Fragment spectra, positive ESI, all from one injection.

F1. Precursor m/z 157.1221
strong (>30%): 55.0550 [C4H7+] 69.0705 [C5H9+ (loss of C4H8O2)] 83.0860 [C6H11+ (loss of C3H6O2)] 93.0703 [C7H9+ (loss of C2H8O2)] 95.0859 [C7H11+ (loss of C2H6O2)] 97.1016 [C7H13+ (loss of C2H4O2)]
medium (5-30%): 67.0549 [C5H7+ (loss of C4H10O2)] 79.0548 [C6H7+ (loss of C3H10O2)] 83.0496 [C5H7O+ (loss of C4H10O)] 97.0651 [C6H9O+ (loss of C3H8O)]
-> Likely formula C9H16O2 ([M+H]+, ion C9H17O2+). Class: Lactones. tR 0.1 min.
Possible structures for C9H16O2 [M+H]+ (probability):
  0.07 Hept-trans-2-en-1-yl acetate, CCCCC=CCOC(C)=O
  0.06 hex-2-en-1-yl propanoate, CCCC=CCOC(=O)CC
  0.04 Delta-nonalactone, CCCCC1CCCC(=O)O1
  0.03 Allyl hexanoate, C=CCOC(=O)CCCCC
  0.80 other

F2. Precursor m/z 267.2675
strong (>30%): 57.0706 [C4H9+] 67.0549 [C5H7+] 69.0706 [C5H9+] 71.0861 [C5H11+] 81.0704 [C6H9+] 85.1016 [C6H13+] 95.0859 [C7H11+] 97.1018 [C7H13+] 109.1014 [C8H13+]
medium (5-30%): 83.0859 [C6H11+]
-> The ion is C18H35O+. Class: Fatty Acyls. tR 0.1 min.

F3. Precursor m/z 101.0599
strong (>30%): 55.0550 [C4H7+ (loss of CH2O2)]
medium (5-30%): 55.0186 [C3H3O+ (loss of C2H6O)] 59.0499 [C3H7O+ (loss of C2H2O)] 83.0496 [C5H7O+ (loss of H2O)] 83.0861 101.0601 [C5H9O2+ precursor]
weak (<5%): 59.0611 60.0814 73.0289 [C3H5O2+ (loss of C2H4)] 73.0403
-> Likely formula C5H8O2 ([M+H]+, ion C5H9O2+). Class: Lactones. tR 0.1 min.
Possible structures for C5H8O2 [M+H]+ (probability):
  0.48 5-valerolactone, O=C1CCCCO1
  0.09 pent-2-enoic acid, CCC=CC(=O)O
  0.05 4-ethyloxetan-2-one, CCC1CC(=O)O1
  0.38 other

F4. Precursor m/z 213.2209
strong (>30%): 55.0550 [C4H7+] 57.0706 [C4H9+] 69.0705 [C5H9+] 83.0860 [C6H11+] 88.0762 97.1014 [C7H13+]
medium (5-30%): 71.0862 [C5H11+] 81.0705 [C6H9+] 95.0861 [C7H11+] 111.1170 [C8H15+]
-> Likely formula C14H28O ([M+H]+, ion C14H29O+). Class: Fatty Acyls. tR 0.1 min.

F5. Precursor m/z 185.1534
strong (>30%): 55.0550 [C4H7+] 69.0705 [C5H9+] 83.0860 [C6H11+] 97.1014 [C7H13+ (loss of C4H8O2)]
medium (5-30%): 57.0706 [C4H9+] 93.0703 [C7H9+ (loss of C4H12O2)] 97.0652 [C6H9O+ (loss of C5H12O)] 125.0599 153.0543 170.0576
-> Likely formula C11H20O2 ([M+H]+, ion C11H21O2+). tR 0.1 min.
Possible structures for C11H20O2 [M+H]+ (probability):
  0.13 3,7-dimethyloct-6-en-1-yl formate, CC(C)=CCCC(C)CCOC=O
  0.87 other

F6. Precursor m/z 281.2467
strong (>30%): 55.0550 [C4H7+] 57.0706 [C4H9+] 67.0548 [C5H7+] 69.0705 [C5H9+] 81.0704 [C6H9+] 83.0860 [C6H11+] 95.0859 [C7H11+] 97.1014 [C7H13+] 109.1015 [C8H13+]
medium (5-30%): 263.2370 [C18H31O+ (loss of H2O)]
-> The ion is C18H33O2+. Class: Fatty Acyls. tR 0.2 min.

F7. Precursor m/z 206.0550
strong (>30%): 86.0970 [C5H12N+] 146.9817 [C2H5NaO4P+ (loss of C3H9N)] 206.0560 [C5H14NNaO4P+ precursor]
medium (5-30%): 70.0315 84.0449 [C4H6NO+] 85.0289 102.0554 116.0533 142.0325 187.9167
-> The ion is C5H14NNaO4P+. This ion alone may not settle the call. tR 0.6 min.

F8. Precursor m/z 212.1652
strong (>30%): 97.0652 [C6H9O+] 195.1380 [C12H19O2+ (loss of NH3)] 212.1643 [C12H22NO2+ precursor]
medium (5-30%): 55.0186 [C3H3O+] 55.0550 [C4H7+] 67.0548 [C5H7+] 71.0497 [C4H7O+] 109.1015 [C8H13+] 119.0605 124.0758 [C7H10NO+ (loss of C5H12O)]
-> The ion is C12H22NO2+. tR 2.3 min.

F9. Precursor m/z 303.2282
strong (>30%): 222.1851 [C14H24NO+ (loss of CH7NO3)] 240.1956 [C14H26NO2+ (loss of CH5NO2)] 257.2220 [C14H29N2O2+ (loss of CH2O2)] 303.2274 [C15H31N2O4+ precursor]
medium (5-30%): 67.0548 [C5H7+] 81.0704 [C6H9+] 95.0859 [C7H11+] 239.2115 [C14H27N2O+ (loss of CH2O2 + H2O)] 268.1904 [C15H26NO3+ (loss of H2O + NH3)] 285.2168 [C15H29N2O3+ (loss of H2O)]
-> Best ion formula, uncertain: C15H31N2O4+. tR 2.3 min.

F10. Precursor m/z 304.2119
strong (>30%): 85.0289 [C4H5O2+] 98.0968 [C6H12N+] 116.1072 [C6H14NO+] 134.1177 [C6H16NO2+] 272.1312 286.2010 [C15H28NO4+ (loss of H2O)] 304.2119 [C15H30NO5+ precursor]
medium (5-30%): 55.0550 [C4H7+] 81.0705 [C6H9+] 268.1911 [C15H26NO3+ (loss of 2 H2O)]
-> Likely formula C15H29NO5 ([M+H]+, ion C15H30NO5+). Class: Fatty Acyls. tR 2.4 min.
Possible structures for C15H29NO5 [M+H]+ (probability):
  0.21 CC(O)CN(CC(C)O)C(=O)CCCCCCCC(=O)O (in silico)
  0.79 other

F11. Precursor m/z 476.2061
strong (>30%): 69.0341 [C4H5O+] 76.0221 [C2H6NS+] 162.0220 [C5H8NO3S+] 179.0485 [C5H11N2O3S+] 308.0907 [C10H18N3O6S+]
medium (5-30%): 55.0550 [C4H7+] 84.0449 [C4H6NO+] 116.0167 [C4H6NOS+] 169.1221 [C10H17O2+] 233.0586
-> Best ion formula, uncertain: C20H34N3O8S+. Class: Carboxylic acids and derivatives. tR 2.4 min.
Possible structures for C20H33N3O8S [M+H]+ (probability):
  0.07 CCCCCC1OC1C(CC=O)SCC(NC(=O)CCC(N)C(=O)O)C(=O)NCC(=O)O (in silico)
  0.04 CCCCCC(O)C(C=CC=O)SCC(NC(=O)CCC(N)C(=O)O)C(=O)NCC(=O)O (in silico)
  0.89 other

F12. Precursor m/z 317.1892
strong (>30%): 196.1697 [C12H22NO+] 317.1890 [C15H29N2O3S+ precursor]
medium (5-30%): 81.0704 [C6H9+] 93.0703 [C7H9+] 95.0859 [C7H11+] 97.0111 [C5H5S+] 237.1305 [C14H21OS+ (loss of CH8N2O2)] 254.1572 [C14H24NOS+ (loss of CH5NO2)] 272.1678 [C14H26NO2S+ (loss of CH3NO)] 300.1624 [C15H26NO3S+ (loss of NH3)]
-> Best ion formula, uncertain: C15H29N2O3S+. tR 2.4 min.

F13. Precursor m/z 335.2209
strong (>30%): 67.0549 [C5H7+] 81.0704 [C6H9+] 91.0546 [C7H7+] 105.0702 [C8H9+] 117.0701 [C9H9+] 119.0858 [C9H11+] 137.0459 299.2002 [C20H27O2+ (loss of 2 H2O)] 317.2105 [C20H29O3+ (loss of H2O)] 335.2212 [C20H31O4+ precursor]
-> The ion is C20H31O4+. tR 2.6 min.

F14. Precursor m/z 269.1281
strong (>30%): 226.1097 [C14H14N2O+•] 254.1047 [C15H14N2O2+•] 269.1283 [C16H17N2O2+ precursor]
medium (5-30%): 67.0548 [C5H7+] 209.0838 [C14H11NO+•] 211.0864 [C13H11N2O+ (loss of C3H6O)] 224.1070 [C15H14NO+ (loss of CH3NO)] 225.1020 [C14H13N2O+ (loss of C2H4O)] 239.0817 [C14H11N2O2+ (loss of C2H6)] 241.1330 [C15H17N2O+ (loss of CO)]
-> The ion is C16H17N2O2+. tR 2.7 min.

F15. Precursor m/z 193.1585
strong (>30%): 67.0549 [C5H7+] 81.0704 [C6H9+] 93.0703 [C7H9+] 95.0859 [C7H11+ (loss of C6H10O)] 119.0857 [C9H11+ (loss of C4H10O)] 133.1013 [C10H13+ (loss of C3H8O)] 175.1481 [C13H19+ (loss of H2O)] 193.1587 [C13H21O+ precursor]
medium (5-30%): 107.0858 [C8H11+ (loss of C5H10O)] 109.1015 [C8H13+ (loss of C5H8O)]
-> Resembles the [M+H-2H2O]+ spectrum of 12-Hydroxy lauric acid (O=C(O)CCCCCCCCCCCO, m/z 181.1587); the precursor differs by +C. That gives C13H21O+. The scaffold is a hypothesis. tR 2.7 min.

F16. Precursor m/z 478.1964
strong (>30%): 297.1230 [C17H17N2O3+] 478.1969 [C26H28N3O6+ precursor]
medium (5-30%): 209.1073 [C14H13N2+] 269.1281 [C16H17N2O2+] 302.1285 [C19H16N3O+] 337.2733 343.1286 [C18H19N2O5+] 390.1817 [C23H24N3O3+ (loss of C3H4O3)] 450.2021 [C25H28N3O5+ (loss of CO)] 460.1864 [C26H26N3O5+ (loss of H2O)]
-> The ion is C26H28N3O6+. Class: Tetrapyrroles and derivatives. tR 2.7 min.

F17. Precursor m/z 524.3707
strong (>30%): 86.0969 [C5H12N+] 104.1074 [C5H14NO+] 506.3610 [C26H53NO6P+ (loss of H2O)]
medium (5-30%): 60.0815 [C3H10N+] 67.0549 [C5H7+] 88.0398 [C3H6NO2+] 98.9846 [H4O4P+] 125.0000 [C2H6O4P+] 184.0735 [C5H15NO4P+] 339.2891 [C21H39O3+]
-> The ion is C26H55NO7P+. Class: Glycerophospholipids. tR 2.7 min.

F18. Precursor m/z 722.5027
strong (>30%): 71.0862 [C5H11+] 89.0602 [C4H9O2+] 133.0860 [C6H13O3+]
medium (5-30%): 57.0706 [C4H9+] 85.1017 [C6H13+] 87.0446 [C4H7O2+] 121.0650 [C8H9O+] 177.1122 [C8H17O4+] 247.2056 [C17H27O+] 291.2316 [C19H31O2+]
-> The ion is C37H72NO12+. Class: Phenol ethers. tR 3.0 min.

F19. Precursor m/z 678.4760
strong (>30%): 71.0862 [C5H11+] 89.0602 [C4H9O2+] 133.0860 [C6H13O3+]
medium (5-30%): 57.0706 [C4H9+] 85.1017 [C6H13+] 87.0445 [C4H7O2+] 121.0650 [C8H9O+] 177.1123 [C8H17O4+] 247.2054 [C17H27O+] 291.2316 [C19H31O2+]
-> The ion is C35H68NO11+. Class: Phenol ethers. tR 3.0 min.

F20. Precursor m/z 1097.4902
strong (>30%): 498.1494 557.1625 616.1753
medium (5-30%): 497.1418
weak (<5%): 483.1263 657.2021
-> Unassigned. tR 3.0 min.

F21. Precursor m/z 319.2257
strong (>30%): 67.0549 [C5H7+] 79.0548 [C6H7+] 81.0705 [C6H9+] 87.0446 [C4H7O2+] 91.0548 [C7H7+] 93.0704 [C7H9+] 105.0703 [C8H9+] 119.0858 [C9H11+] 189.1638 [C14H21+] 301.2166 [C20H29O2+ (loss of H2O)]
-> The ion is C20H31O3+. tR 3.1 min.

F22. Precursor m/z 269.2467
strong (>30%): 67.0549 [C5H7+] 81.0704 [C6H9+] 269.2477 [C17H33O2+ precursor]
medium (5-30%): 55.0550 [C4H7+] 57.0707 [C4H9+] 69.0705 [C5H9+] 79.0548 [C6H7+] 93.0703 [C7H9+] 95.0860 [C7H11+] 107.0859 [C8H11+]
-> The ion is C17H33O2+. tR 3.2 min.

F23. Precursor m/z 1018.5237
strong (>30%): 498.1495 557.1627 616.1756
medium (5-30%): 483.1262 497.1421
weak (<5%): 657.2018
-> No annotation. tR 3.6 min.

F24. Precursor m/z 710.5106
strong (>30%): 67.0549 [C5H7+] 79.0548 [C6H7+] 81.0704 [C6H9+] 91.0546 [C7H7+] 95.0861 [C7H11+] 184.0732 [C5H15NO4P+] 350.2447 [C17H37NO4P+] 361.2732 [C23H37O3+]
medium (5-30%): 93.0704 [C7H9+] 105.0702 [C8H9+]
-> The ion is C40H73NO7P+. Class: Glycerophospholipids. tR 3.6 min.

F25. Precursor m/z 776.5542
strong (>30%): 86.0969 [C5H12N+] 184.0734 [C5H15NO4P+]
medium (5-30%): 55.0550 [C4H7+] 67.0549 [C5H7+] 69.0705 [C5H9+] 83.0860 [C6H11+] 125.0000 [C2H6O4P+] 185.0769 385.2734 635.5385
-> The ion is C45H79NO7P+. Class: Glycerophospholipids. tR 3.7 min.

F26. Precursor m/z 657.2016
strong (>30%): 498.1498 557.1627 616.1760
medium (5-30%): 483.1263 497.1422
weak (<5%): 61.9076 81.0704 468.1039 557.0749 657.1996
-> No annotation. tR 3.9 min.

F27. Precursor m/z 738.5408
strong (>30%): 67.0549 [C5H7+] 79.0548 [C6H7+] 81.0704 [C6H9+] 91.0548 [C7H7+] 361.2729 [C23H37O3+]
medium (5-30%): 55.0549 [C4H7+] 69.0704 [C5H9+] 93.0702 [C7H9+] 95.0859 [C7H11+] 378.2762 [C19H41NO4P+]
-> The ion is C42H77NO7P+. Class: Glycerophospholipids. tR 4.5 min.

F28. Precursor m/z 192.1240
strong (>30%): 110.0717 [C5H8N3+ (loss of C4H6N2)] 149.0818 [C7H9N4+ (loss of C2H5N)] 151.0976 [C7H11N4+ (loss of C2H3N)] 192.1244 [C9H14N5+ precursor]
medium (5-30%): 111.0795 112.0874 [C5H10N3+ (loss of C4H4N2)] 124.0871 [C6H10N3+ (loss of C3H4N2)] 134.0715 [C7H8N3+ (loss of C2H6N2)] 150.1028 [C8H12N3+ (loss of CH2N2)] 175.0983 [C9H11N4+ (loss of NH3)]
-> The ion is C9H14N5+. tR 5.3 min.

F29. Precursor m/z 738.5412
strong (>30%): 67.0549 [C5H7+] 79.0548 [C6H7+] 81.0705 [C6H9+] 91.0548 [C7H7+] 93.0704 [C7H9+] 95.0860 [C7H11+] 361.2733 [C23H37O3+] 378.2760 [C19H41NO4P+]
medium (5-30%): 69.0705 [C5H9+] 120.9664
-> The ion is C42H77NO7P+. Class: Glycerophospholipids. tR 5.5 min.

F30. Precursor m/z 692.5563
strong (>30%): 184.0734 [C5H15NO4P+]
medium (5-30%): 60.0815 [C3H10N+] 86.0969 [C5H12N+] 125.0000 [C2H6O4P+]
weak (<5%): 57.0706 71.0736 98.9845 104.1073 551.5028 692.5558 [C38H79NO7P+ precursor]
-> Lipid: PC O-30:0 (C38H78NO7P, [M+H]+). tR 5.6 min.

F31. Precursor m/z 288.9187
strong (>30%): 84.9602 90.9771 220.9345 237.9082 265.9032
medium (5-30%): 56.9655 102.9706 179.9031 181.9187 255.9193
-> Not annotated. tR 6.5 min.

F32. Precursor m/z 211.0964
strong (>30%): 95.0860 [C7H11+] 105.0338 [C7H5O+] 149.0598 [C9H9O2+ (loss of C2H6O2)] 187.9167 205.9270
medium (5-30%): 56.9654 69.0705 [C5H9+] 81.0706 [C6H9+] 109.1016 [C8H13+] 193.1223
-> Likely formula C11H14O4 ([M+H]+, ion C11H15O4+). Class: Benzene and substituted derivatives. tR 7.4 min.
Possible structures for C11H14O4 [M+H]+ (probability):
  0.45 2-(2-Hydroxyethoxy)ethyl benzoate, O=C(OCCOCCO)c1ccccc1
  0.04 2-(methoxymethoxy)ethyl benzoate, COCOCCOC(=O)c1ccccc1
  0.51 other

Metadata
Species: Golden Syrian hamster
Acquired on: Q Exactive Plus
Material: spleen
Method: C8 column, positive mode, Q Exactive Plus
Treatment: antibiotics
Health: infected with Leishmania donovani
Data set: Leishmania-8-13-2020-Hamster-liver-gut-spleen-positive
